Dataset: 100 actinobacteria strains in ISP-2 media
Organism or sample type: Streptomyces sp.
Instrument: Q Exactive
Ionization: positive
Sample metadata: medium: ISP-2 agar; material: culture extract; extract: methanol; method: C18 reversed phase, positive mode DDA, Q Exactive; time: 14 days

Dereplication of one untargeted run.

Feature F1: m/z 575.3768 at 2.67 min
[575.3762;94%[precursor] 457.2655;15%[C21H37N4O7+] 401.2394;18%[C18H33N4O6+] 375.2603;9%[C17H35N4O5+] 333.2131;9% 319.2339;56%[C14H31N4O4+] 257.1495;86%[C12H21N2O4+] 243.1340;22%[C11H19N2O4+] 201.1233;100%[C9H17N2O3+] 183.1128;8%[C9H15N2O2+]]
Call: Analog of deferoxamine (CC(=O)N(O)CCCCCNC(=O)CCC(=O)N(O)CCCCCNC(=O)CCC(=O)N(O)CCCCCN); mass difference +14.0157, +CH2. 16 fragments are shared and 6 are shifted. That gives C26H50N6O8 ([M+H]+). Treat the relationship as a lead only.

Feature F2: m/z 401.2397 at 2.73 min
[401.2395;26%[precursor] 283.1288;9%[C13H19N2O5+] 201.1233;100%[C9H17N2O3+] 183.1129;12%[C9H15N2O2+] 166.0863;7%[C9H12NO2+] 165.1022;10%[C9H13N2O+] 154.0863;8%[C8H12NO2+] 112.0757;9% 102.0914;8% 100.0393;9%[C4H6NO2+]]
Call: C18H32N4O6, [M+H]+: Bisucaberin or an isomer (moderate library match). O=C1CCC(=O)N(O)CCCCCNC(=O)CCC(=O)N(O)CCCCCN1 May be an in-source fragment of F1.

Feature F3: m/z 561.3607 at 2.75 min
[561.3607;86%[precursor] 443.2499;14%[C20H35N4O7+] 401.2393;12%[C18H33N4O6+] 361.2445;8%[C16H33N4O5+] 319.2339;50%[C14H31N4O4+] 257.1495;5% 244.1374;5% 243.1339;100%[C11H19N2O4+] 201.1233;64%[C9H17N2O3+] 183.1128;5%[C9H15N2O2+]]
Call: [M+H]+ of deferoxamine (C25H48N6O8); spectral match. CC(=O)N(O)CCCCCNC(=O)CCC(=O)N(O)CCCCCNC(=O)CCC(=O)N(O)CCCCCN

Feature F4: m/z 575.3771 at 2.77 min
[575.3763;100%[precursor] 457.2656;16%[C21H37N4O7+] 401.2398;15%[C18H33N4O6+] 375.2604;10%[C17H35N4O5+] 338.1111;14% 319.2341;67%[C14H31N4O4+] 261.0733;25% 257.1496;100%[C12H21N2O4+] 201.1233;87%[C9H17N2O3+] 183.1128;9%[C9H15N2O2+]]
Call: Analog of deferoxamine (CC(=O)N(O)CCCCCNC(=O)CCC(=O)N(O)CCCCCNC(=O)CCC(=O)N(O)CCCCCN); mass difference +14.0157, +CH2. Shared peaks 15, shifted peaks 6. Formula C26H50N6O8, [M+H]+. The scaffold is a hypothesis.

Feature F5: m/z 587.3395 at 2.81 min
[587.3397;73%[precursor] 401.2395;51%[C18H33N4O6+] 387.2238;88%[C17H31N4O6+] 301.1394;11%[C13H21N2O6+] 283.1288;15%[C13H19N2O5+] 227.1389;15% 201.1233;100%[C9H17N2O3+] 187.1077;86%[C8H15N2O3+] 183.1128;15%[C9H15N2O2+] 166.0863;11%[C9H12NO2+]]
Call: Level 2: desmethylenylnocardamine | C26H46N6O9 | [M+H]+ | O=C1CCC(=O)N(O)CCCCCNC(=O)CCC(=O)N(O)CCCCNC(=O)CCC(=O)N(O)CCCCCN1. Belongs to Macrolactams.

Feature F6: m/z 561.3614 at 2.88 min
[561.3606;60%[precursor] 443.2500;12%[C20H35N4O7+] 401.2393;10%[C18H33N4O6+] 361.2444;6%[C16H33N4O5+] 319.2339;37%[C14H31N4O4+] 244.1376;9% 243.1339;100%[C11H19N2O4+] 201.1232;67%[C9H17N2O3+] 183.1127;5%[C9H15N2O2+] 144.1019;5%[C7H14NO2+]]
Call: C25H48N6O8, seen as [M+H]+. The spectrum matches deferoxamine, CC(=O)N(O)CCCCCNC(=O)CCC(=O)N(O)CCCCCNC(=O)CCC(=O)N(O)CCCCCN (MSI level 2). Class: Organic acids and derivatives > Carboxylic acids and derivatives.

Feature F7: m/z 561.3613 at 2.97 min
[561.3608;68%[precursor] 443.2500;13%[C20H35N4O7+] 401.2396;11%[C18H33N4O6+] 361.2447;7%[C16H33N4O5+] 319.2341;44%[C14H31N4O4+] 244.1376;9% 243.1340;100%[C11H19N2O4+] 202.1269;5% 201.1234;68%[C9H17N2O3+] 183.1129;5%[C9H15N2O2+]]
Call: C25H48N6O8, seen as [M+H]+. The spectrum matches deferoxamine, C(CCCNC(=O)CCC(=O)N(O)CCCCCNC(=O)CCC(=O)N(O)CCCCCN)CN(O)C(C)=O (MSI level 2).

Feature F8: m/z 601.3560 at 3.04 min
[601.3562;45%[precursor] 402.2428;11% 401.2395;94%[C18H33N4O6+] 301.1395;8%[C13H21N2O6+] 283.1288;15%[C13H19N2O5+] 201.1233;100%[C9H17N2O3+] 183.1128;15%[C9H15N2O2+] 166.0864;12%[C9H12NO2+] 165.1024;6%[C9H13N2O+] 154.0864;6%[C8H12NO2+]]
Call: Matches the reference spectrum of deferrioxamine E. Formula C27H48N6O9, ion [M+H]+, structure O=C1CCC(=O)N(O)CCCCCNC(=O)CCC(=O)N(O)CCCCCNC(=O)CCC(=O)N(O)CCCCCN1. (Phenylpropanoids and polyketides > Macrolactams)

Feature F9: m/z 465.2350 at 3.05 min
[465.2324;47%[precursor] 447.2234;6%[C22H31N4O6+] 300.1555;7%[C13H22N3O5+] 277.1184;89%[C14H17N2O4+] 231.1128;24%[C13H15N2O2+] 171.1129;77%[C8H15N2O2+] 166.0864;18%[C9H12NO2+] 143.1180;100%[C7H15N2O+] 120.0808;9%[C8H10N+] 102.0550;21%[C4H8NO2+]]
Call: Ion C22H33N4O7+, likely [M+H]+ of C22H32N4O7; structure open. Class: Polypeptides.

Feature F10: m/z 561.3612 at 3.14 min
[561.3606;87%[precursor] 443.2501;15%[C20H35N4O7+] 401.2395;12%[C18H33N4O6+] 361.2444;8%[C16H33N4O5+] 320.2370;4% 319.2340;51%[C14H31N4O4+] 244.1375;6% 243.1339;100%[C11H19N2O4+] 201.1233;70%[C9H17N2O3+] 183.1127;5%[C9H15N2O2+]]
Call: Level 2: deferoxamine | C25H48N6O8 | [M+H]+ | CC(=O)N(O)CCCCCNC(=O)CCC(=O)N(O)CCCCCNC(=O)CCC(=O)N(O)CCCCCN

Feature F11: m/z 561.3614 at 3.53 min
[561.3605;87%[precursor] 443.2497;13%[C20H35N4O7+] 401.2394;10%[C18H33N4O6+] 361.2442;9%[C16H33N4O5+] 319.2339;50%[C14H31N4O4+] 244.1373;6% 243.1339;100%[C11H19N2O4+] 201.1232;60%[C9H17N2O3+] 183.1128;7%[C9H15N2O2+] 144.1020;4%[C7H14NO2+]]
Call: deferoxamine, C25H48N6O8, [M+H]+, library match (level 2). SMILES CC(=O)N(O)CCCCCNC(=O)CCC(=O)N(O)CCCCCNC(=O)CCC(=O)N(O)CCCCCN. (Organic acids and derivatives / Carboxylic acids and derivatives)

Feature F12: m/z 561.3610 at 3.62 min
[561.3607;81%[precursor] 443.2501;12%[C20H35N4O7+] 401.2396;13%[C18H33N4O6+] 361.2448;6%[C16H33N4O5+] 319.2340;44%[C14H31N4O4+] 273.2174;5% 244.1377;6% 243.1339;100%[C11H19N2O4+] 201.1233;58%[C9H17N2O3+] 144.1019;5%[C7H14NO2+]]
Call: Level 2: deferoxamine | C25H48N6O8 | [M+H]+ | ON(CCCCCNC(=O)CCC(=O)N(O)CCCCCN)C(=O)CCC(=O)NCCCCCN(O)C(C)=O

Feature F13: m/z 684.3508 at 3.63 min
[684.3503;100%[precursor] 667.3210;4%[C35H45F2N6O3S+] 666.3390;4%[C35H46F2N7O2S+] 584.2503;3%[C30H36F2N5O3S+] 566.2399;9%[C30H34F2N5O2S+] 485.2368;2% 484.2342;12% 454.1504;2%[C23H22F2N5OS+] 385.1427;3% 129.1019;2%[C6H13N2O+]]
Call: C35H48F2N7O3S+ fits the precursor and fragments; [M+H]+ of C35H47F2N7O3S. Structure not assigned.

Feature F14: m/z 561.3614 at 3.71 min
[561.3607;87%[precursor] 443.2496;12%[C20H35N4O7+] 401.2396;11%[C18H33N4O6+] 361.2443;7%[C16H33N4O5+] 319.2338;48%[C14H31N4O4+] 244.1376;6% 243.1339;100%[C11H19N2O4+] 201.1233;62%[C9H17N2O3+] 183.1129;6%[C9H15N2O2+] 102.0913;4%[C5H12NO+]]
Call: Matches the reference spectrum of deferoxamine. Formula C25H48N6O8, ion [M+H]+, structure CC(=O)N(O)CCCCCNC(=O)CCC(=O)N(O)CCCCCNC(=O)CCC(=O)N(O)CCCCCN. (Organic acids and derivatives > Carboxylic acids and derivatives)

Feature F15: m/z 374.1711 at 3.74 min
[374.1710;68%[precursor] 358.1478;12% 357.1444;100%[C19H21N2O5+] 330.1448;7%[C17H20N3O4+] 328.1657;15%[C18H22N3O3+] 311.1382;4%[C18H19N2O3+] 181.0971;47%[C9H13N2O2+] 165.1023;6%[C9H13N2O+] 165.0659;5%[C8H9N2O2+] 138.0914;5%[C8H12NO+]]
Call: Ion formula C19H24N3O5+; adduct and structure open.

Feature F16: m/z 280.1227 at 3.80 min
[280.1226;23%[precursor] 262.1120;19%[C12H16N5S+] 245.0854;3% 208.0651;2% 197.0690;3% 196.0650;100%[C7H10N5S+]]
Call: Ion C12H18N5OS+, likely [M+H]+ of C12H17N5OS; structure open.
Ranked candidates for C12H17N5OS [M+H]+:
  CSc1nc(NCC=C(C)CO)c2c(ncn2C)n1 (19%)
  CSc1nc(NCC=C(C)CO)c2ncn(C)c2n1 (in silico) (6%)
  CSc1nc(N(C)CC=C(C)CO)c2[nH]cnc2n1 (in silico) (4%)
  other (71%)

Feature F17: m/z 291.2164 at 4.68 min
[251.1253;9% 251.0890;5% 237.1850;6%[C15H25O2+] 227.9384;6% 169.0860;17% 157.1224;100%[C9H17O2+] 123.0804;7%[C8H11O+] 121.1011;5%[C9H13+] 117.0910;19%[C6H13O2+] 115.0754;76%[C6H11O2+]]
Call: Ion C15H31O5+, likely [M+H]+ of C15H30O5; structure open.

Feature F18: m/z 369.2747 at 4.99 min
[369.2748;71%[precursor] 328.2676;10% 327.2641;100%[C18H35N2O3+] 309.2536;7%[C18H33N2O2+] 209.0782;4% 161.1284;49%[C7H17N2O2+] 144.1019;5%[C7H14NO2+] 123.0415;3% 119.1178;3% 102.0913;24%[C5H12NO+]]
Call: Ion formula probably C20H37N2O4+.

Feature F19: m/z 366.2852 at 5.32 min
[349.2590;10%[C18H37O6+] 284.1017;5% 266.0920;11% 265.0883;6% 215.1644;6% 175.1328;9%[C9H19O3+] 157.1224;100%[C9H17O2+] 117.0910;17%[C6H13O2+] 115.0754;34%[C6H11O2+] 101.0961;9%[C6H13O+]]
Call: Ion C18H40NO6+, likely [M+NH4]+ of C18H36O6; structure open.
Ranked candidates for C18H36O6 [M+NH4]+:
  1,5,9,13,17,21-hexaoxacyclotetracosane, C1COCCCOCCCOCCCOCCCOCCCOC1 (8%)
  CC1COC(C)COC(C)COC(C)COC(C)COC(C)CO1 (8%)
  other (84%)

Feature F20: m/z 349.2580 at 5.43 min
[308.1712;16% 290.1599;18% 285.1546;17% 267.1440;18% 173.1174;26%[C9H17O3+] 157.1224;100%[C9H17O2+] 155.1065;16%[C9H15O2+] 117.0909;21%[C6H13O2+] 115.0754;70%[C6H11O2+] 113.0597;25%[C6H9O2+]]
Call: Ion formula C18H37O6+; adduct and structure open.

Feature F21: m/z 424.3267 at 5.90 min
[215.1640;8%[C12H23O3+] 175.1328;13%[C9H19O3+] 159.1380;6%[C9H19O2+] 158.1255;6% 157.1223;100%[C9H17O2+] 123.0803;6%[C8H11O+] 123.0417;9% 117.0910;26%[C6H13O2+] 115.0754;44%[C6H11O2+] 101.0960;10%[C6H13O+]]
Call: Ion C21H46NO7+, likely [M+NH4]+ of C21H42O7; structure open. Class: Organooxygen compounds.
Ranked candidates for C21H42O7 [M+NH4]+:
  C=CCOCC(C)OCC(C)OCC(C)OCC(C)OCC(C)OCC(C)O (46%)
  other (54%)

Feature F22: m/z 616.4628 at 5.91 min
[233.1752;12%[C12H25O4+] 175.1328;44%[C9H19O3+] 158.1178;4% 133.0858;3% 123.0802;3% 123.0416;3% 118.0943;4% 117.0910;100%[C6H13O2+] 115.0754;18%[C6H11O2+] 113.0597;4%[C6H9O2+]]
Call: PPG (10), CC(O)COC(C)COC(C)COC(C)COC(C)COC(C)COC(C)COC(C)COC(C)COC(C)CO or a close isomer (C30H62O11, [M+NH4]+).
Ranked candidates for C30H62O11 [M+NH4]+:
  PPG (10), CC(O)COC(C)COC(C)COC(C)COC(C)COC(C)COC(C)COC(C)COC(C)COC(C)CO (47%)
  CC(O)COC(C)COC(C)COC(C)COC(C)COCC(C)OCC(C)OCC(C)OCC(C)OCC(C)O (10%)
  other (43%)

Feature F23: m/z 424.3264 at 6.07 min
[215.1639;5%[C12H23O3+] 175.1329;6%[C9H19O3+] 158.1257;6% 157.1224;100%[C9H17O2+] 137.0574;4% 123.0803;6%[C8H11O+] 123.0415;8% 117.0910;17%[C6H13O2+] 115.0754;32%[C6H11O2+] 101.0961;7%[C6H13O+]]
Call: Ion C21H46NO7+, likely [M+NH4]+ of C21H42O7; structure open.
Ranked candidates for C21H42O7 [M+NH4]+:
  C=CCOCC(C)OCC(C)OCC(C)OCC(C)OCC(C)OCC(C)O (46%)
  other (54%)

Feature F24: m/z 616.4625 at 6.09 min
[233.1746;14%[C12H25O4+] 175.1329;42%[C9H19O3+] 169.0860;3% 158.1175;2% 131.0704;2% 123.0805;2% 117.0910;100%[C6H13O2+] 115.0754;27%[C6H11O2+] 113.0597;3% 101.0961;3%]
Call: PPG (10), CC(O)COC(C)COC(C)COC(C)COC(C)COC(C)COC(C)COC(C)COC(C)COC(C)CO or a close isomer (C30H62O11, [M+NH4]+).
Ranked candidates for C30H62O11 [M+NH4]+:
  PPG (10), CC(O)COC(C)COC(C)COC(C)COC(C)COC(C)COC(C)COC(C)COC(C)COC(C)CO (47%)
  CC(O)COC(C)COC(C)COC(C)COC(C)COCC(C)OCC(C)OCC(C)OCC(C)OCC(C)O (10%)
  other (43%)

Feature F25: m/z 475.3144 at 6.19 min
[475.3142;83%[precursor] 458.3073;18% 457.3036;100%[C25H42N2NaO4+] 431.3247;7%[C24H44N2NaO3+] 413.3145;6%[C24H42N2NaO2+] 209.0895;14%[C8H14N2NaO3+] 169.0857;3% 165.0999;15%[C7H14N2NaO+] 123.0806;4%[C8H11O+] 113.0596;3%]
Call: Ion C25H44N2NaO5+, likely [M+Na]+ of C25H44N2O5; structure open.

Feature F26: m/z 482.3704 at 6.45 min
[215.1638;6%[C12H23O3+] 175.1328;8%[C9H19O3+] 159.1378;5%[C9H19O2+] 157.1223;100%[C9H17O2+] 128.0706;17% 123.0804;5%[C8H11O+] 123.0415;5% 117.0910;17%[C6H13O2+] 115.0754;38%[C6H11O2+] 101.0960;8%[C6H13O+]]
Call: Ion C24H52NO8+, likely [M+NH4]+ of C24H48O8; structure open.
Ranked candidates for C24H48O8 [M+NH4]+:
  C=CCOCC(C)OCC(C)OCC(C)OCC(C)OCC(C)OCC(C)OCC(C)O (in silico) (17%)
  other (83%)

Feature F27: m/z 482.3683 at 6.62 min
[215.1644;6%[C12H23O3+] 175.1331;7%[C9H19O3+] 158.1257;5% 157.1223;100%[C9H17O2+] 123.0803;4% 117.0910;18%[C6H13O2+] 115.0753;33%[C6H11O2+] 113.0596;4% 101.0962;9%[C6H13O+] 101.0597;4%[C5H9O2+]]
Call: Ion C24H52NO8+, likely [M+NH4]+ of C24H48O8; structure open. Class: Organooxygen compounds.
Ranked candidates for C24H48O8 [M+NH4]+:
  C=CCOCC(C)OCC(C)OCC(C)OCC(C)OCC(C)OCC(C)OCC(C)O (in silico) (17%)
  other (83%)

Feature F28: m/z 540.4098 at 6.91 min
[215.1644;9%[C12H23O3+] 181.0833;5% 175.1328;9%[C9H19O3+] 157.1223;100%[C9H17O2+] 123.0805;9%[C8H11O+] 123.0415;9% 117.0909;16%[C6H13O2+] 115.0753;48%[C6H11O2+] 113.0596;7%[C6H9O2+] 101.0960;10%[C6H13O+]]
Call: Ion C27H58NO9+, likely [M+NH4]+ of C27H54O9; structure open.
Ranked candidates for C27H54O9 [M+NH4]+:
  C=CCOCC(C)OCC(C)OCC(C)OCC(C)OCC(C)OCC(C)OCC(C)OCC(C)O (in silico) (14%)
  C=CCOC(C)COC(C)COC(C)COC(C)COC(C)COC(C)COC(C)COC(C)CO (in silico) (4%)
  other (82%)

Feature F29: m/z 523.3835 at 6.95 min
[175.1328;6%[C9H19O3+] 158.1257;6% 157.1223;100%[C9H17O2+] 123.0805;10%[C8H11O+] 117.0910;20%[C6H13O2+] 115.0754;68%[C6H11O2+] 113.0596;11%[C6H9O2+] 111.0804;6%[C7H11O+] 101.0960;9%[C6H13O+] 101.0598;5%[C5H9O2+]]
Call: Ion formula C27H55O9+; adduct and structure open. This ion alone may not settle the call.

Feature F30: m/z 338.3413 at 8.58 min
[338.3417;100%[precursor] 321.3149;51%[C22H41O+] 303.3046;52%[C22H39+] 209.0786;16% 149.1324;23%[C11H17+] 135.1166;26%[C10H15+] 123.1167;16%[C9H15+] 121.1010;19%[C9H13+] 111.1168;26%[C8H15+] 109.1012;24%[C8H13+]]
Call: [M+H]+ of C22H43NO. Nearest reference: FA 22:1 amide; the fit is partial.

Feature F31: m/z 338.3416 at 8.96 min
[338.3416;100%[precursor] 321.3150;56%[C22H41O+] 303.3045;54%[C22H39+] 149.1325;27%[C11H17+] 135.1167;28%[C10H15+] 128.1069;16%[C7H14NO+] 121.1012;19%[C9H13+] 114.0914;22%[C6H12NO+] 111.1168;27%[C8H15+] 109.1012;22%[C8H13+]]
Call: FA 22:1 amide, C22H43NO, [M+H]+ (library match).
